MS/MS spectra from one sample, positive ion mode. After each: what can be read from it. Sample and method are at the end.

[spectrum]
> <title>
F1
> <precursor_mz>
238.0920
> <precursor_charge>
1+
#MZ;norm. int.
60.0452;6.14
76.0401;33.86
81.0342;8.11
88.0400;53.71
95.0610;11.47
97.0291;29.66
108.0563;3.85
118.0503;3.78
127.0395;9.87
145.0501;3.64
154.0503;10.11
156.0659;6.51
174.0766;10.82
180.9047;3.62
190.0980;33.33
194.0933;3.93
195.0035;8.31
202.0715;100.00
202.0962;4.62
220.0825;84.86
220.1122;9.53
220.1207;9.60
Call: C8H16NO7+; most likely C8H15NO7 as [M+H]+. No structure assigned. Class: Carboxylic acids and derivatives. (p = 0.96). RT = 1.4 min.
Peak assignments: 60.0452 C2H6NO+ (C6H10O6 lost); 76.0401 C2H6NO2+ (C6H10O5 lost); 81.0342 C5H5O+ (C3H11NO6 lost); 88.0400 C3H6NO2+ (C5H10O5 lost); 97.0291 C5H5O2+ (C3H11NO5 lost); 127.0395 C6H7O3+ (C2H9NO4 lost); 154.0503 C7H8NO3+ (CH8O4 lost); 156.0659 C7H10NO3+ (CH6O4 lost); 174.0766 C7H12NO4+ (CH2O2 + H2O lost); 202.0715 C8H12NO5+ (2 H2O lost); 220.0825 C8H14NO6+ (H2O lost)

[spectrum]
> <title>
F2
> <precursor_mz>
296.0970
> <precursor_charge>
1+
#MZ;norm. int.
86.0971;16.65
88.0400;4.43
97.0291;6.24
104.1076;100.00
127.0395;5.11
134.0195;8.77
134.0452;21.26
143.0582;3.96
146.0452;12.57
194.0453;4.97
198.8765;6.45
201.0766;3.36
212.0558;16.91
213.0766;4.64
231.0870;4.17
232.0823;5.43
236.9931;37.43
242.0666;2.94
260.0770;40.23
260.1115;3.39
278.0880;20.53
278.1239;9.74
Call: C10H18NO9+; most likely C10H17NO9 as [M+H]+. No structure assigned. (p = 0.99). RT = 1.4 min.
Peak assignments: 86.0971 C5H12N+; 88.0400 C3H6NO2+; 97.0291 C5H5O2+ (C5H13NO7 lost); 104.1076 C5H14NO+ (C5H4O8 lost); 127.0395 C6H7O3+ (C4H11NO6 lost); 134.0452 C4H8NO4+ (C6H10O5 lost); 146.0452 C5H8NO4+ (C5H10O5 lost); 194.0453 C9H8NO4+ (CH10O5 lost); 212.0558 C9H10NO5+ (CH8O4 lost); 232.0823 C9H14NO6+ (CH2O2 + H2O lost); 260.0770 C10H14NO7+ (2 H2O lost); 278.0880 C10H16NO8+ (H2O lost)

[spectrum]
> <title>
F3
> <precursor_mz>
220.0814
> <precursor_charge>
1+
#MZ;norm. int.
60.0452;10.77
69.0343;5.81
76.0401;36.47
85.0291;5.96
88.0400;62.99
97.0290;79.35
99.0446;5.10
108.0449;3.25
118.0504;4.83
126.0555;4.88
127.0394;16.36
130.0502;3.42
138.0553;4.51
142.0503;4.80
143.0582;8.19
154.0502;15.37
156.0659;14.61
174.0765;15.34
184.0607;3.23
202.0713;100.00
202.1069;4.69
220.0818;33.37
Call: Ion formula C8H14NO6+; adduct and structure open. (p = 1.00). RT = 1.4 min.
Peak assignments: 60.0452 C2H6NO+ (C6H8O5 lost); 69.0343 C4H5O+ (C4H9NO5 lost); 76.0401 C2H6NO2+ (C6H8O4 lost); 85.0291 C4H5O2+ (C4H9NO4 lost); 88.0400 C3H6NO2+ (C5H8O4 lost); 97.0290 C5H5O2+ (C3H9NO4 lost); 99.0446 C5H7O2+ (C3H7NO4 lost); 118.0504 C4H8NO3+ (C4H6O3 lost); 126.0555 C6H8NO2+ (C2H6O4 lost); 127.0394 C6H7O3+ (C2H7NO3 lost); 138.0553 C7H8NO2+ (CH6O4 lost); 142.0503 C6H8NO3+ (C2H6O3 lost); 154.0502 C7H8NO3+ (CH6O3 lost); 156.0659 C7H10NO3+ (CH2O2 + H2O lost); 174.0765 C7H12NO4+ (CH2O2 lost); 202.0713 C8H12NO5+ (H2O lost); 220.0818 C8H14NO6+ precursor

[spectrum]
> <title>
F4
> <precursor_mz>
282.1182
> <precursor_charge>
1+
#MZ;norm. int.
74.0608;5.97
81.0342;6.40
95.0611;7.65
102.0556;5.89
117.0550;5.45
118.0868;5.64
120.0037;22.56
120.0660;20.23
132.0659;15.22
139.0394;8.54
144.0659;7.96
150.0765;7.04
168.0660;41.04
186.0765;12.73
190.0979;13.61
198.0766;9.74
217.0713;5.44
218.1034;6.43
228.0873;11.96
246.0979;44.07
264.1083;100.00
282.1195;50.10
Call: C10H20NO8+; most likely C10H19NO8 as [M+H]+. No structure assigned. (p = 1.00). RT = 1.4 min.
Peak assignments: 74.0608 C3H8NO+; 81.0342 C5H5O+; 102.0556 C4H8NO2+ (C6H12O6 lost); 117.0550 C5H9O3+ (C5H11NO5 lost); 118.0868 C5H12NO2+ (C5H8O6 lost); 120.0660 C4H10NO3+ (C6H10O5 lost); 132.0659 C5H10NO3+ (C5H10O5 lost); 139.0394 C7H7O3+ (C3H13NO5 lost); 144.0659 C6H10NO3+ (C4H10O5 lost); 150.0765 C5H12NO4+ (C5H8O4 lost); 168.0660 C8H10NO3+ (C2H10O5 lost); 186.0765 C8H12NO4+ (C2H8O4 lost); 198.0766 C9H12NO4+ (CH8O4 lost); 217.0713 C9H13O6+ (CH7NO2 lost); 218.1034 C9H16NO5+ (CH2O2 + H2O lost); 228.0873 C10H14NO5+ (3 H2O lost); 246.0979 C10H16NO6+ (2 H2O lost); 264.1083 C10H18NO7+ (H2O lost); 282.1195 C10H20NO8+ precursor

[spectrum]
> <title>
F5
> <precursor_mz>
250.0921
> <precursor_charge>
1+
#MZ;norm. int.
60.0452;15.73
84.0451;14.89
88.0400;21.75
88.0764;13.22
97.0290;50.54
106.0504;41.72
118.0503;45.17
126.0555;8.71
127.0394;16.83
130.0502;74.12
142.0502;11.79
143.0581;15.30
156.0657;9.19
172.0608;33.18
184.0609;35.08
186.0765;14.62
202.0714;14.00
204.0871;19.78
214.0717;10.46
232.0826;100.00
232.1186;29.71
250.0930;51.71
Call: Ion formula C9H16NO7+; adduct and structure open. (p = 1.00). RT = 1.4 min.
Possible structures for C9H17NO8 [M+H-H2O]+ (probability): N-(1-Deoxy-1-fructosyl)serine, O=C(O)C(CO)NCC1(O)OC(CO)C(O)C1O 0.06; O=C(O)C(CO)NCC(=O)C(O)C(O)C(O)CO 0.05; O=C(O)C(CO)NCC1(O)OCC(O)C(O)C1O 0.05; O=CC(NC(CO)C(=O)O)C(O)C(O)C(O)CO (in silico) 0.03; other 0.81
Peak assignments: 60.0452 C2H6NO+ (C7H10O6 lost); 84.0451 C4H6NO+ (C5H10O6 lost); 88.0400 C3H6NO2+ (C6H10O5 lost); 88.0764 C4H10NO+ (C5H6O6 lost); 97.0290 C5H5O2+ (C4H11NO5 lost); 106.0504 C3H8NO3+ (C6H8O4 lost); 118.0503 C4H8NO3+ (C5H8O4 lost); 126.0555 C6H8NO2+ (C3H8O5 lost); 127.0394 C6H7O3+ (C3H9NO4 lost); 130.0502 C5H8NO3+ (C4H8O4 lost); 142.0502 C6H8NO3+ (C3H8O4 lost); 156.0657 C7H10NO3+ (C2H6O4 lost); 172.0608 C7H10NO4+ (C2H6O3 lost); 184.0609 C8H10NO4+ (CH6O3 lost); 186.0765 C8H12NO4+ (CH2O2 + H2O lost); 202.0714 C8H12NO5+ (CH4O2 lost); 204.0871 C8H14NO5+ (CH2O2 lost); 214.0717 C9H12NO5+ (2 H2O lost); 232.0826 C9H14NO6+ (H2O lost); 250.0930 C9H16NO7+ precursor

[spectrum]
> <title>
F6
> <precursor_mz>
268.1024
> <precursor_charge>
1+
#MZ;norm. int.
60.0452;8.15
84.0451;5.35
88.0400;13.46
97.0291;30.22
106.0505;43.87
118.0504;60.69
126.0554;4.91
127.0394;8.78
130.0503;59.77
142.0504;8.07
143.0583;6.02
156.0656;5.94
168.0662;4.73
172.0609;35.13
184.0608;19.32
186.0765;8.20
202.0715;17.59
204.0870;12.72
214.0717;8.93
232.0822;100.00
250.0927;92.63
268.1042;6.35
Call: C9H18NO8+; most likely C9H17NO8 as [M+H]+. No structure assigned. (p = 1.00). RT = 1.4 min.
Possible structures for C9H17NO8 [M+H]+ (probability): N-(1-Deoxy-1-fructosyl)serine, O=C(O)C(CO)NCC1(O)OC(CO)C(O)C1O 0.11; other 0.89
Peak assignments: 60.0452 C2H6NO+; 84.0451 C4H6NO+ (C5H12O7 lost); 88.0400 C3H6NO2+ (C6H12O6 lost); 97.0291 C5H5O2+ (C4H13NO6 lost); 106.0505 C3H8NO3+ (C6H10O5 lost); 118.0504 C4H8NO3+ (C5H10O5 lost); 126.0554 C6H8NO2+ (C3H10O6 lost); 127.0394 C6H7O3+ (C3H11NO5 lost); 130.0503 C5H8NO3+ (C4H10O5 lost); 142.0504 C6H8NO3+ (C3H10O5 lost); 156.0656 C7H10NO3+ (C2H8O5 lost); 168.0662 C8H10NO3+ (CH8O5 lost); 172.0609 C7H10NO4+ (C2H8O4 lost); 184.0608 C8H10NO4+ (CH8O4 lost); 186.0765 C8H12NO4+ (CH6O4 lost); 202.0715 C8H12NO5+ (CH6O3 lost); 204.0870 C8H14NO5+ (CH2O2 + H2O lost); 214.0717 C9H12NO5+ (3 H2O lost); 232.0822 C9H14NO6+ (2 H2O lost); 250.0927 C9H16NO7+ (H2O lost); 268.1042 C9H18NO8+ precursor

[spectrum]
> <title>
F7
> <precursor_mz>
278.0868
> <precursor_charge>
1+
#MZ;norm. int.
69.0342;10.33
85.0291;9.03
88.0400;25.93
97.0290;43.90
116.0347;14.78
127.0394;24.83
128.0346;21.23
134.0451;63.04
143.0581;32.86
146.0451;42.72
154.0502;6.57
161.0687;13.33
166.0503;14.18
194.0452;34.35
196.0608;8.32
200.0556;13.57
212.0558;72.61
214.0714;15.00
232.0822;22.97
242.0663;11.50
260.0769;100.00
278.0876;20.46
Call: Ion formula C10H16NO8+; adduct and structure open. Class: Carboxylic acids and derivatives. (p = 0.98). RT = 1.4 min.
Peak assignments: 69.0342 C4H5O+; 85.0291 C4H5O2+ (C6H11NO6 lost); 88.0400 C3H6NO2+ (C7H10O6 lost); 97.0290 C5H5O2+ (C5H11NO6 lost); 116.0347 C4H6NO3+ (C6H10O5 lost); 127.0394 C6H7O3+ (C4H9NO5 lost); 128.0346 C5H6NO3+ (C5H10O5 lost); 134.0451 C4H8NO4+ (C6H8O4 lost); 146.0451 C5H8NO4+ (C5H8O4 lost); 154.0502 C7H8NO3+ (C3H8O5 lost); 166.0503 C8H8NO3+ (C2H8O5 lost); 194.0452 C9H8NO4+ (CH8O4 lost); 196.0608 C9H10NO4+ (CH6O4 lost); 200.0556 C8H10NO5+ (C2H6O3 lost); 212.0558 C9H10NO5+ (CH6O3 lost); 214.0714 C9H12NO5+ (CH2O2 + H2O lost); 232.0822 C9H14NO6+ (CH2O2 lost); 242.0663 C10H12NO6+ (2 H2O lost); 260.0769 C10H14NO7+ (H2O lost); 278.0876 C10H16NO8+ precursor

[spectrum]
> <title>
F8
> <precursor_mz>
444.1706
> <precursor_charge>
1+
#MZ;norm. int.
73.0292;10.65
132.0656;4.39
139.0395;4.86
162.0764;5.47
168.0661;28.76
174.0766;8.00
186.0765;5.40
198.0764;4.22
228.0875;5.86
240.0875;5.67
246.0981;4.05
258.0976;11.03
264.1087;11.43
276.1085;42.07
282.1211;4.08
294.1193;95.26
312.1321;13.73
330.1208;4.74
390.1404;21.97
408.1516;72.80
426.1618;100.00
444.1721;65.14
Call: C16H30NO13+; most likely C16H29NO13 as [M+H]+. No structure assigned. (p = 0.97). RT = 1.4 min.
Peak assignments: 73.0292 C3H5O2+; 132.0656 C5H10NO3+; 139.0395 C7H7O3+; 162.0764 C6H12NO4+; 168.0661 C8H10NO3+; 174.0766 C7H12NO4+; 186.0765 C8H12NO4+; 198.0764 C9H12NO4+; 228.0875 C10H14NO5+; 240.0875 C11H14NO5+; 246.0981 C10H16NO6+ (C6H14O7 lost); 264.1087 C10H18NO7+ (C6H12O6 lost); 276.1085 C11H18NO7+ (C5H12O6 lost); 294.1193 C11H20NO8+ (C5H10O5 lost); 330.1208 C14H20NO8+ (C2H10O5 lost); 390.1404 C16H24NO10+ (3 H2O lost); 408.1516 C16H26NO11+ (2 H2O lost); 426.1618 C16H28NO12+ (H2O lost); 444.1721 C16H30NO13+ precursor

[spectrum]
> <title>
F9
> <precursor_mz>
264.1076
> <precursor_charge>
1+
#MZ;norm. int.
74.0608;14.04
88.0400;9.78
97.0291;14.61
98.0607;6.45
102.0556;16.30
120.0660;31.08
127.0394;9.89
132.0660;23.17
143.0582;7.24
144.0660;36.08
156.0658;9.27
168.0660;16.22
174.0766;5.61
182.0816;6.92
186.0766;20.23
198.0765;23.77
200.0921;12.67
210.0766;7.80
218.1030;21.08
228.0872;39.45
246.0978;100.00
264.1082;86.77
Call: Ion formula C10H18NO7+; adduct and structure open. (p = 1.00). RT = 1.4 min.
Peak assignments: 74.0608 C3H8NO+ (C7H10O6 lost); 88.0400 C3H6NO2+ (C7H12O5 lost); 97.0291 C5H5O2+ (C5H13NO5 lost); 98.0607 C5H8NO+ (C5H10O6 lost); 102.0556 C4H8NO2+ (C6H10O5 lost); 120.0660 C4H10NO3+ (C6H8O4 lost); 127.0394 C6H7O3+ (C4H11NO4 lost); 132.0660 C5H10NO3+ (C5H8O4 lost); 144.0660 C6H10NO3+ (C4H8O4 lost); 156.0658 C7H10NO3+ (C3H8O4 lost); 168.0660 C8H10NO3+ (C2H8O4 lost); 174.0766 C7H12NO4+ (C3H6O3 lost); 182.0816 C9H12NO3+ (CH6O4 lost); 186.0766 C8H12NO4+ (C2H6O3 lost); 198.0765 C9H12NO4+ (CH6O3 lost); 200.0921 C9H14NO4+ (CH2O2 + H2O lost); 210.0766 C10H12NO4+ (3 H2O lost); 218.1030 C9H16NO5+ (CH2O2 lost); 228.0872 C10H14NO5+ (2 H2O lost); 246.0978 C10H16NO6+ (H2O lost); 264.1082 C10H18NO7+ precursor

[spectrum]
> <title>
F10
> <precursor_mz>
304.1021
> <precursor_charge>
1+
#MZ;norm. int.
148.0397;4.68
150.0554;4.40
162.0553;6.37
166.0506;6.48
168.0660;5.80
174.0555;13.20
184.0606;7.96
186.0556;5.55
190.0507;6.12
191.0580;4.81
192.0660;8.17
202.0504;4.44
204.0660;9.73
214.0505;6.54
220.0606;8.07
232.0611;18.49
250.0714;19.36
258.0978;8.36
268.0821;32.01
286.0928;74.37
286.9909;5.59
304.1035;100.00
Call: Ion formula C12H18NO8+; adduct and structure open. (p = 1.00). RT = 1.4 min.
Peak assignments: 148.0397 C8H6NO2+ (C4H12O6 lost); 150.0554 C8H8NO2+ (C4H10O6 lost); 162.0553 C9H8NO2+ (C3H10O6 lost); 166.0506 C8H8NO3+ (C4H10O5 lost); 168.0660 C8H10NO3+ (C4H8O5 lost); 174.0555 C10H8NO2+ (C2H10O6 lost); 184.0606 C8H10NO4+ (C4H8O4 lost); 186.0556 C11H8NO2+ (CH10O6 lost); 190.0507 C10H8NO3+ (C2H10O5 lost); 192.0660 C10H10NO3+ (C2H8O5 lost); 202.0504 C11H8NO3+ (CH10O5 lost); 204.0660 C11H10NO3+ (CH8O5 lost); 214.0505 C12H8NO3+ (H10O5 lost); 220.0606 C11H10NO4+ (CH8O4 lost); 232.0611 C12H10NO4+ (H8O4 lost); 250.0714 C12H12NO5+ (3 H2O lost); 258.0978 C11H16NO6+ (CH2O2 lost); 268.0821 C12H14NO6+ (2 H2O lost); 286.0928 C12H16NO7+ (H2O lost); 304.1035 C12H18NO8+ precursor

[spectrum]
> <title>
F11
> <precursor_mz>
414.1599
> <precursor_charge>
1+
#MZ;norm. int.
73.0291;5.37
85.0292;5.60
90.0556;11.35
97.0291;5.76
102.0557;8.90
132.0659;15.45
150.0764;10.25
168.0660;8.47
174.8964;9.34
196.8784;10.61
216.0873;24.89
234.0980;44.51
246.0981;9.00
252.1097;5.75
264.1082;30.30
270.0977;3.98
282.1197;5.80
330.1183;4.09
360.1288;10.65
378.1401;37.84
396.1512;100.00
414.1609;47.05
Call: C15H28NO12+; most likely C15H27NO12 as [M+H]+. No structure assigned. (p = 0.97). RT = 1.4 min.
Peak assignments: 73.0291 C3H5O2+; 85.0292 C4H5O2+; 90.0556 C3H8NO2+; 97.0291 C5H5O2+; 102.0557 C4H8NO2+; 132.0659 C5H10NO3+; 150.0764 C5H12NO4+; 168.0660 C8H10NO3+; 216.0873 C9H14NO5+ (C6H14O7 lost); 234.0980 C9H16NO6+ (C6H12O6 lost); 246.0981 C10H16NO6+ (C5H12O6 lost); 252.1097 C9H18NO7+ (C6H10O5 lost); 264.1082 C10H18NO7+ (C5H10O5 lost); 282.1197 C10H20NO8+ (C5H8O4 lost); 378.1401 C15H24NO10+ (2 H2O lost); 396.1512 C15H26NO11+ (H2O lost); 414.1609 C15H28NO12+ precursor

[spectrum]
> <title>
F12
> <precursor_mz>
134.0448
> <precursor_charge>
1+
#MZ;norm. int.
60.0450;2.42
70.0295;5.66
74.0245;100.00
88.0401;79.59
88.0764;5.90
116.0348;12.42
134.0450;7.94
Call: Ion formula C4H8NO4+; adduct and structure open. (p = 1.00). RT = 1.5 min.
Peak assignments: 70.0295 C3H4NO+ (CH2O2 + H2O lost); 74.0245 C2H4NO2+ (C2H4O2 lost); 88.0401 C3H6NO2+ (CH2O2 lost); 116.0348 C4H6NO3+ (H2O lost); 134.0450 C4H8NO4+ precursor

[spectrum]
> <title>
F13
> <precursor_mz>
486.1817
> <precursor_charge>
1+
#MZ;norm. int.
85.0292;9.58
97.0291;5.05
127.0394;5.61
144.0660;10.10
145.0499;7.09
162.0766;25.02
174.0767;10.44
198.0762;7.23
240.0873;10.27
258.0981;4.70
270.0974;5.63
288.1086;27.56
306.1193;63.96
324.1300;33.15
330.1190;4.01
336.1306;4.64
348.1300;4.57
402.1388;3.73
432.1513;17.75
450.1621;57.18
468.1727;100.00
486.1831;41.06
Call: Ion formula C18H32NO14+; adduct and structure open. (p = 0.99). RT = 1.5 min.
Peak assignments: 85.0292 C4H5O2+; 97.0291 C5H5O2+; 127.0394 C6H7O3+; 144.0660 C6H10NO3+; 145.0499 C6H9O4+; 162.0766 C6H12NO4+; 174.0767 C7H12NO4+; 198.0762 C9H12NO4+; 240.0873 C11H14NO5+; 258.0981 C11H16NO6+; 288.1086 C12H18NO7+ (C6H14O7 lost); 306.1193 C12H20NO8+ (C6H12O6 lost); 324.1300 C12H22NO9+ (C6H10O5 lost); 336.1306 C13H22NO9+ (C5H10O5 lost); 348.1300 C14H22NO9+ (C4H10O5 lost); 432.1513 C18H26NO11+ (3 H2O lost); 450.1621 C18H28NO12+ (2 H2O lost); 468.1727 C18H30NO13+ (H2O lost); 486.1831 C18H32NO14+ precursor

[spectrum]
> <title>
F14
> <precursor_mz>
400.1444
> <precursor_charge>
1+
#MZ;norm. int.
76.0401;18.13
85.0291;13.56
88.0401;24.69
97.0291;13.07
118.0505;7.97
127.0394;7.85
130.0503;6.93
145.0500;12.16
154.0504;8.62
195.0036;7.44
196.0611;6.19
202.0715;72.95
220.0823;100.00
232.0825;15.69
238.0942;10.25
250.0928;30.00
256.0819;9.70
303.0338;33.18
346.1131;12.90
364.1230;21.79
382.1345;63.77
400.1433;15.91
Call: C14H26NO12+; most likely C14H25NO12 as [M+H]+. No structure assigned. (p = 0.98). RT = 1.5 min.
Peak assignments: 76.0401 C2H6NO2+; 85.0291 C4H5O2+; 88.0401 C3H6NO2+; 97.0291 C5H5O2+; 118.0505 C4H8NO3+; 127.0394 C6H7O3+; 130.0503 C5H8NO3+; 145.0500 C6H9O4+; 154.0504 C7H8NO3+; 196.0611 C9H10NO4+; 202.0715 C8H12NO5+ (C6H14O7 lost); 220.0823 C8H14NO6+ (C6H12O6 lost); 232.0825 C9H14NO6+ (C5H12O6 lost); 238.0942 C8H16NO7+ (C6H10O5 lost); 250.0928 C9H16NO7+ (C5H10O5 lost); 256.0819 C11H14NO6+ (C3H12O6 lost); 400.1433 C14H26NO12+ precursor

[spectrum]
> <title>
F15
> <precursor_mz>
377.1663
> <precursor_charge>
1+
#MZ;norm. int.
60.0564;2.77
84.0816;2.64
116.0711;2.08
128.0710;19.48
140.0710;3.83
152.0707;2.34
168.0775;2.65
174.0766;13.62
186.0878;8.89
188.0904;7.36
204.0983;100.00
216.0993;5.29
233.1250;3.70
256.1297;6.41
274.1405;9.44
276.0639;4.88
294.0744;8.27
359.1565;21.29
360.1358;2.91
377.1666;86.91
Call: C14H25N4O8+; most likely C14H24N4O8 as [M+H]+. No structure assigned. (p = 0.91). RT = 1.5 min.
Peak assignments: 128.0710 C6H10NO2+; 174.0766 C7H12NO4+; 186.0878 C7H12N3O3+ (C7H13NO5 lost); 204.0983 C7H14N3O4+ (C7H11NO4 lost); 216.0993 C8H14N3O4+ (C6H11NO4 lost); 256.1297 C11H18N3O4+ (C3H7NO4 lost); 274.1405 C11H20N3O5+ (C3H5NO3 lost); 359.1565 C14H23N4O7+ (H2O lost); 377.1666 C14H25N4O8+ precursor

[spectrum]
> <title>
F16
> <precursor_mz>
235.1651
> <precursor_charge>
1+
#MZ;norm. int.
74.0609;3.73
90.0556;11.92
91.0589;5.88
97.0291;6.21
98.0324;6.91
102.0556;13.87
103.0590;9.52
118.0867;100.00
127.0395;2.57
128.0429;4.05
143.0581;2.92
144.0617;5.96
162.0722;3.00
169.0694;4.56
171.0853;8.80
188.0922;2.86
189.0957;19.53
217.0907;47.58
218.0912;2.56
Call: Ion formula C10H23N2O4+; adduct and structure open. (p = 0.97). RT = 1.5 min.
Peak assignments: 90.0556 C3H8NO2+ (C7H15NO2 lost); 97.0291 C5H5O2+ (C5H18N2O2 lost); 102.0556 C4H8NO2+ (C6H15NO2 lost); 118.0867 C5H12NO2+ (C5H11NO2 lost)

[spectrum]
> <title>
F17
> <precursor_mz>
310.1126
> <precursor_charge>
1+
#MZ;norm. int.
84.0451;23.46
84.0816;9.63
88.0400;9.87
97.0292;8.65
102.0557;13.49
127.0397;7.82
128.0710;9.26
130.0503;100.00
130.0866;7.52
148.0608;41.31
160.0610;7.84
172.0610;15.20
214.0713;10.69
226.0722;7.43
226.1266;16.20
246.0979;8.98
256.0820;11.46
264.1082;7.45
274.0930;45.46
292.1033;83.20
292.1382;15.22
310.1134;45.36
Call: C11H20NO9+; most likely C11H19NO9 as [M+H]+. No structure assigned. (p = 0.98). RT = 1.5 min.
Peak assignments: 84.0451 C4H6NO+; 84.0816 C5H10N+; 88.0400 C3H6NO2+; 97.0292 C5H5O2+; 102.0557 C4H8NO2+; 127.0397 C6H7O3+ (C5H13NO6 lost); 128.0710 C6H10NO2+ (C5H10O7 lost); 130.0503 C5H8NO3+ (C6H12O6 lost); 130.0866 C6H12NO2+ (C5H8O7 lost); 148.0608 C5H10NO4+ (C6H10O5 lost); 160.0610 C6H10NO4+ (C5H10O5 lost); 172.0610 C7H10NO4+ (C4H10O5 lost); 214.0713 C9H12NO5+ (C2H8O4 lost); 226.0722 C10H12NO5+ (CH8O4 lost); 246.0979 C10H16NO6+ (CH2O2 + H2O lost); 256.0820 C11H14NO6+ (3 H2O lost); 264.1082 C10H18NO7+ (CH2O2 lost); 274.0930 C11H16NO7+ (2 H2O lost); 292.1033 C11H18NO8+ (H2O lost); 310.1134 C11H20NO9+ precursor

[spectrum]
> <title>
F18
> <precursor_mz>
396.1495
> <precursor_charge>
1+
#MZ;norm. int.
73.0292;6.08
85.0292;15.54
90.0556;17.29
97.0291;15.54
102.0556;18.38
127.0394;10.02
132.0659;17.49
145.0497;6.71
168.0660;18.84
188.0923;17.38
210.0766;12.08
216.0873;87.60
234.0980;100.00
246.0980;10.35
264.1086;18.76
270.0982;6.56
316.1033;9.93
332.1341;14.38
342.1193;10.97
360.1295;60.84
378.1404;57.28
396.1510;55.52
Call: Ion formula C15H26NO11+; adduct and structure open. (p = 1.00). RT = 1.5 min.
Peak assignments: 73.0292 C3H5O2+; 85.0292 C4H5O2+; 90.0556 C3H8NO2+; 97.0291 C5H5O2+; 102.0556 C4H8NO2+; 127.0394 C6H7O3+; 132.0659 C5H10NO3+; 145.0497 C6H9O4+; 168.0660 C8H10NO3+; 188.0923 C8H14NO4+; 210.0766 C10H12NO4+ (C5H14O7 lost); 216.0873 C9H14NO5+ (C6H12O6 lost); 234.0980 C9H16NO6+ (C6H10O5 lost); 246.0980 C10H16NO6+ (C5H10O5 lost); 264.1086 C10H18NO7+ (C5H8O4 lost); 270.0982 C12H16NO6+ (C3H10O5 lost); 316.1033 C13H18NO8+ (C2H8O3 lost); 342.1193 C15H20NO8+ (3 H2O lost); 360.1295 C15H22NO9+ (2 H2O lost); 378.1404 C15H24NO10+ (H2O lost); 396.1510 C15H26NO11+ precursor

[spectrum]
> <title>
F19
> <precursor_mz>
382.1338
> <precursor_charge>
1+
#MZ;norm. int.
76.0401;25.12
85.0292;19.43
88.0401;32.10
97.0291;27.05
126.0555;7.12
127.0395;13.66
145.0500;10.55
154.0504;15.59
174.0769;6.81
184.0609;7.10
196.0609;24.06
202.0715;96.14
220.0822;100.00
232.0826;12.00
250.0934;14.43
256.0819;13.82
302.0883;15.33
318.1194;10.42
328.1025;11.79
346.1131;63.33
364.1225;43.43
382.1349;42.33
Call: Ion formula C14H24NO11+; adduct and structure open. (p = 1.00). RT = 1.5 min.
Peak assignments: 76.0401 C2H6NO2+; 85.0292 C4H5O2+; 88.0401 C3H6NO2+; 97.0291 C5H5O2+; 126.0555 C6H8NO2+; 127.0395 C6H7O3+; 145.0500 C6H9O4+; 154.0504 C7H8NO3+; 174.0769 C7H12NO4+; 184.0609 C8H10NO4+ (C6H14O7 lost); 196.0609 C9H10NO4+ (C5H14O7 lost); 202.0715 C8H12NO5+ (C6H12O6 lost); 220.0822 C8H14NO6+ (C6H10O5 lost); 232.0826 C9H14NO6+ (C5H10O5 lost); 250.0934 C9H16NO7+ (C5H8O4 lost); 256.0819 C11H14NO6+ (C3H10O5 lost); 302.0883 C12H16NO8+ (C2H8O3 lost); 318.1194 C13H20NO8+ (CH2O2 + H2O lost); 382.1349 C14H24NO11+ precursor

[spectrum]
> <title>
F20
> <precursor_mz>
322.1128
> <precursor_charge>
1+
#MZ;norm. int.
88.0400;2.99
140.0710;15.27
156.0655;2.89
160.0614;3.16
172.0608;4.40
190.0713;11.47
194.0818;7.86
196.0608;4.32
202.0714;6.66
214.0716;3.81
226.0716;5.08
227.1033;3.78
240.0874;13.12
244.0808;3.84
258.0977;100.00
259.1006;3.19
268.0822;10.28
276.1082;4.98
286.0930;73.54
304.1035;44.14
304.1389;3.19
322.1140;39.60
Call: C12H20NO9+; most likely C12H19NO9 as [M+H]+. No structure assigned. (p = 0.84). RT = 1.5 min.
Peak assignments: 140.0710 C7H10NO2+ (C5H10O7 lost); 172.0608 C7H10NO4+ (C5H10O5 lost); 190.0713 C7H12NO5+ (C5H8O4 lost); 194.0818 C10H12NO3+ (C2H8O6 lost); 196.0608 C9H10NO4+ (C3H10O5 lost); 202.0714 C8H12NO5+ (C4H8O4 lost); 226.0716 C10H12NO5+ (C2H8O4 lost); 240.0874 C11H14NO5+ (CH6O4 lost); 258.0977 C11H16NO6+ (CH2O2 + H2O lost); 268.0822 C12H14NO6+ (3 H2O lost); 276.1082 C11H18NO7+ (CH2O2 lost); 286.0930 C12H16NO7+ (2 H2O lost); 304.1035 C12H18NO8+ (H2O lost); 322.1140 C12H20NO9+ precursor

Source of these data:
Source given for the study: cereal vinegar sediment (food)
Mass spectrometer: Q Exactive HF-X
Study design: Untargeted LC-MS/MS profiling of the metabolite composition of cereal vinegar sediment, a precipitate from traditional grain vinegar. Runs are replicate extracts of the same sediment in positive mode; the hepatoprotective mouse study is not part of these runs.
Material: cereal vinegar sediment
Method: positive mode, HSS T3, Q Exactive HF-X
Extract: 80% methanol
Data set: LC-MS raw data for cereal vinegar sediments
